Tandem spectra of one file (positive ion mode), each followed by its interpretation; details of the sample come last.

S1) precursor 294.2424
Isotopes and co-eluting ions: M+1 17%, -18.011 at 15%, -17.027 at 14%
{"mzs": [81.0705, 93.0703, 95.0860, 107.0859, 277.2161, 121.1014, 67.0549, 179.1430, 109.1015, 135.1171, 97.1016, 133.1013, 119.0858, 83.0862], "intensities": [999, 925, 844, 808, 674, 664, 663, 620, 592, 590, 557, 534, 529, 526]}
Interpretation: Assigned ions: 93.0703 C7H9+, 81.0705 C6H9+. Ion formula C18H32NO2+; adduct and structure open. Eluted at 2.1 min. Collision energy 35.

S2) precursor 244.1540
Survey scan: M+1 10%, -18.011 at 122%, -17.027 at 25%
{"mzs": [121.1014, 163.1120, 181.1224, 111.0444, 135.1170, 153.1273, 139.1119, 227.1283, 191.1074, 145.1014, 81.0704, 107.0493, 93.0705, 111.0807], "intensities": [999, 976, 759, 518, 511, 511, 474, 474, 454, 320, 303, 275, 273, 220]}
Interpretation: Main product ions: 181.1224 C11H17O2+, 163.1120 C11H15O+, 121.1014 C9H13+. Ion formula C12H22NO4+; adduct and structure open. Eluted at 2.1 min. Collision energy 35.

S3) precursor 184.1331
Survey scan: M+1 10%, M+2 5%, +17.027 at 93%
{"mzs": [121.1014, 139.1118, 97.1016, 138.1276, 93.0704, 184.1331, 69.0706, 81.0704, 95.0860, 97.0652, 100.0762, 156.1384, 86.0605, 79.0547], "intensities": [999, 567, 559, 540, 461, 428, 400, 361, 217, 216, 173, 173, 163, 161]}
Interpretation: Ion formula C10H18NO2+; adduct and structure open. Eluted at 2.2 min. Collision energy 35.

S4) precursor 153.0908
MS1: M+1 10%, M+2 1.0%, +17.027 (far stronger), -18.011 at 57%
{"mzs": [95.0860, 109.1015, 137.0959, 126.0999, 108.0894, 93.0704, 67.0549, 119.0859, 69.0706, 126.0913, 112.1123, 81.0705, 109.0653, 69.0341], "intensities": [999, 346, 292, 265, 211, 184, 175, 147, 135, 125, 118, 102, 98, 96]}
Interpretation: Fragment formulas: 109.1015 C8H13+, 95.0860 C7H11+, 93.0704 C7H9+. Ion formula C9H13O2+; adduct and structure open. Eluted at 2.3 min. Collision energy 35.

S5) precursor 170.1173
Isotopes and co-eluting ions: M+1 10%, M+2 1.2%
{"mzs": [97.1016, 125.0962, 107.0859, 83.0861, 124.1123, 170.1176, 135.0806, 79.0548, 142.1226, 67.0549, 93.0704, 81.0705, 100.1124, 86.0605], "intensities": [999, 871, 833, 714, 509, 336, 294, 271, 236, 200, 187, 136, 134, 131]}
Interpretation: Peaks explained: 125.0962 C8H13O+, 97.1016 C7H13+. Ion formula C9H16NO2+; adduct and structure open. Eluted at 2.3 min. Collision energy 35.
Candidates for C9H17NO3 [M+H-H2O]+, with the chance of each: 9-amino-9-oxononanoic acid, NC(=O)CCCCCCCC(=O)O: 0.10; other: 0.90

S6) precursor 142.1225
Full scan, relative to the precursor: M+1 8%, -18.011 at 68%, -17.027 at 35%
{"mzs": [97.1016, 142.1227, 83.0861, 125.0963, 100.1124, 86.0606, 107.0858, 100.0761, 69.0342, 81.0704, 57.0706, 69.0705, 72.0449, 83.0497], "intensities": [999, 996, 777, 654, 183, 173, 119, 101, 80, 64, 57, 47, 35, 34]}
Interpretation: Ion formula C8H16NO+; adduct and structure open. Eluted at 2.3 min. Collision energy 35.

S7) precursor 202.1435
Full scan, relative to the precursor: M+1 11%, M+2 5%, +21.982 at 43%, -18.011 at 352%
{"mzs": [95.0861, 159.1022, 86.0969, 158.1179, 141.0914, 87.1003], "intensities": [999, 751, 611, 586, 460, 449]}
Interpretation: Ion formula probably C10H20NO3+. Eluted at 2.4 min. Collision energy 35.

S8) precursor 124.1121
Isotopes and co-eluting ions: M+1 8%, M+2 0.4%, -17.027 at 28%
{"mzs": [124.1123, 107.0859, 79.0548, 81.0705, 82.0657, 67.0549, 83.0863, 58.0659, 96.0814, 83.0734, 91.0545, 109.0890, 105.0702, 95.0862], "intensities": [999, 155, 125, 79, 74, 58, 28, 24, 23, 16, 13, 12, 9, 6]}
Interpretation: Ion formula C8H14N+; adduct and structure open. Eluted at 2.4 min. Collision energy 35.

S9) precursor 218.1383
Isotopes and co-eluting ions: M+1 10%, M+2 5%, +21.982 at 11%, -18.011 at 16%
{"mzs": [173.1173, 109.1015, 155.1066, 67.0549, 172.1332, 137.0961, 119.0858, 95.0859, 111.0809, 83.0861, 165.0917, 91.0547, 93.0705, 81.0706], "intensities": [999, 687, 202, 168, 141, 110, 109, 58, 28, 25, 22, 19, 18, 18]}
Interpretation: Peaks explained: 173.1173 C9H17O3+, 155.1066 C9H15O2+, 109.1015 C8H13+, 67.0549 C5H7+. Ion formula C10H20NO4+; adduct and structure open. Eluted at 2.5 min. Collision energy 35.

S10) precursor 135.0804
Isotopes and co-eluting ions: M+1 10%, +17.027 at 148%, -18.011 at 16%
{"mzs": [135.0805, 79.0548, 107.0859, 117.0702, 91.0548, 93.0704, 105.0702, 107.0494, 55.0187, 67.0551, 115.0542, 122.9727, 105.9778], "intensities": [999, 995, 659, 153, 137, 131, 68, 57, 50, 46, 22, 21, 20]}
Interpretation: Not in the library, but it fragments like 4-Phenyl-3-buten-2-one (CC(=O)C=Cc1ccccc1) offset by -12.0000 = -C. 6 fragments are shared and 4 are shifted. Likely C9H10O, observed as [M+H]+. Treat the relationship as a lead only. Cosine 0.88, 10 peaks. Eluted at 2.5 min. Collision energy 35.

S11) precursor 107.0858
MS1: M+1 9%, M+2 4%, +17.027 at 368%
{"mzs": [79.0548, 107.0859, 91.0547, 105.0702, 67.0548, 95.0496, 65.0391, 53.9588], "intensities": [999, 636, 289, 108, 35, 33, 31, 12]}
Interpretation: Ion formula C8H11+; adduct and structure open. Eluted at 2.5 min. Collision energy 35.
Candidates for C8H12O [M+H-H2O]+, with the chance of each: 2,5-dimethylcyclohexa-2,4-dien-1-ol, CC1=CC=C(C)C(O)C1: 0.07; 1,5-dimethylcyclohexa-2,4-dien-1-ol, CC1=CC=CC(C)(O)C1: 0.06; 1,4-dimethylcyclohexa-2,4-dien-1-ol, CC1=CCC(C)(O)C=C1: 0.05; other: 0.82

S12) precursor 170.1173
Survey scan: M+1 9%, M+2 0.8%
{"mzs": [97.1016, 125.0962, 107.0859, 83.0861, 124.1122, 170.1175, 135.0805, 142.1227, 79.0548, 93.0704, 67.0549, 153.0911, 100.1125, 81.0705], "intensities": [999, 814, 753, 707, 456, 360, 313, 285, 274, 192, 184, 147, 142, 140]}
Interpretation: Ion formula C9H16NO2+; adduct and structure open. Eluted at 2.7 min. Collision energy 35.
Candidates for C9H17NO3 [M+H-H2O]+, with the chance of each: 9-amino-9-oxononanoic acid, NC(=O)CCCCCCCC(=O)O: 0.10; other: 0.90

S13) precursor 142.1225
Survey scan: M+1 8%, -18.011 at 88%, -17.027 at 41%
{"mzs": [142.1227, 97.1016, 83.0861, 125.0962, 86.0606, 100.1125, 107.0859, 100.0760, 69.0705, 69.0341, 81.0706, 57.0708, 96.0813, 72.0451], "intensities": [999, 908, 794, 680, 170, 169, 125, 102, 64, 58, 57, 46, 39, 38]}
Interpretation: Ion formula C8H16NO+; adduct and structure open. Possibly an in-source product of S12. Eluted at 2.7 min. Collision energy 35.

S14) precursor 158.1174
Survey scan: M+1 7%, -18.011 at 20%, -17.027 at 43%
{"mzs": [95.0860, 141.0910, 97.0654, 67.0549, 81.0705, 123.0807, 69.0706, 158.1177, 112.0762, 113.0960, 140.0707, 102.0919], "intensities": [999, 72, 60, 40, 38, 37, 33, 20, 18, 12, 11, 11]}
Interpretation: Assigned ions: 141.0910 C8H13O2+, 97.0654 C6H9O+, 95.0860 C7H11+, 67.0549 C5H7+. Ion formula C8H16NO2+; adduct and structure open. Eluted at 2.9 min. Collision energy 35.

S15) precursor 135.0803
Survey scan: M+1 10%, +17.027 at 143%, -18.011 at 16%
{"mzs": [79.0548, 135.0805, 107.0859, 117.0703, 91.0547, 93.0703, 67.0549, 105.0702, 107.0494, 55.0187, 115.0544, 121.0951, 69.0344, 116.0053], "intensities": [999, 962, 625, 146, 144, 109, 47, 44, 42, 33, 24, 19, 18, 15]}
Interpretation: Ion formula C9H11O+; adduct and structure open. Possibly formed in the source. Eluted at 2.9 min. Collision energy 35.

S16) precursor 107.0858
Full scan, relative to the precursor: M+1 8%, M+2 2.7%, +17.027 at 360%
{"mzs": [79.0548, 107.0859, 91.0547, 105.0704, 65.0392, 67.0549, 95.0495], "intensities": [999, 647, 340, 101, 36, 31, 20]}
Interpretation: Ion formula C8H11+; adduct and structure open. Possibly formed in the source. Eluted at 2.9 min. Collision energy 35.

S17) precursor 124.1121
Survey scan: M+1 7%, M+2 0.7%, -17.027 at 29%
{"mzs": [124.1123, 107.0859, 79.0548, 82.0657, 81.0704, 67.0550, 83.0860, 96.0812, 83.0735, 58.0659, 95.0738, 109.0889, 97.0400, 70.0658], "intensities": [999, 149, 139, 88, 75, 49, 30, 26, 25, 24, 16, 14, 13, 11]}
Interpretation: Fragment formulas: 107.0859 C8H11+, 83.0860 C6H11+, 82.0657 C5H8N+, 81.0704 C6H9+, 79.0548 C6H7+, 67.0550 C5H7+. Ion formula C8H14N+; adduct and structure open. Eluted at 3.0 min. Collision energy 35.

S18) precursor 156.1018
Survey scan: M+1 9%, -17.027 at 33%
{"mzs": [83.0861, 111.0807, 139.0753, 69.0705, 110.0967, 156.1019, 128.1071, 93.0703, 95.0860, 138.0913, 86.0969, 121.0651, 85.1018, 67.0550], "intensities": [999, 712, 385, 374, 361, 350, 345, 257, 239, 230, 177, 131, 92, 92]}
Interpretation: Ion formula C8H14NO2+; adduct and structure open. Eluted at 3.0 min. Collision energy 35.

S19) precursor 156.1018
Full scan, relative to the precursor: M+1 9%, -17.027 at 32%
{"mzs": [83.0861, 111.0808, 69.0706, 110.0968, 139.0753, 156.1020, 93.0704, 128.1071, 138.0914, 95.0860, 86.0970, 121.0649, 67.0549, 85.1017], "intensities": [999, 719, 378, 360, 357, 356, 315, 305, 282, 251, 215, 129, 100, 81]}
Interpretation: Ion formula C8H14NO2+; adduct and structure open. Eluted at 3.4 min. Collision energy 35.

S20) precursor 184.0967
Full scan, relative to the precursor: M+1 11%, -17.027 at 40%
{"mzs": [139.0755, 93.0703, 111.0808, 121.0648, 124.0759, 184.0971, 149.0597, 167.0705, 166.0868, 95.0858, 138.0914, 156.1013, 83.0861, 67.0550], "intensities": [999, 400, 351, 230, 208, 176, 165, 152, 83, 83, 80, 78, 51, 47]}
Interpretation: Fragments: 139.0755 C8H11O2+, 93.0703 C7H9+. Ion formula C9H14NO3+; adduct and structure open. Eluted at 3.6 min. Collision energy 35.

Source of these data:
Organism or sample type: Mus musculus
Instrument: Thermo Q Exactive Orbitrap
Method: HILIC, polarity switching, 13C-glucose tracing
Material: placenta
Genotype: wild type
Sample: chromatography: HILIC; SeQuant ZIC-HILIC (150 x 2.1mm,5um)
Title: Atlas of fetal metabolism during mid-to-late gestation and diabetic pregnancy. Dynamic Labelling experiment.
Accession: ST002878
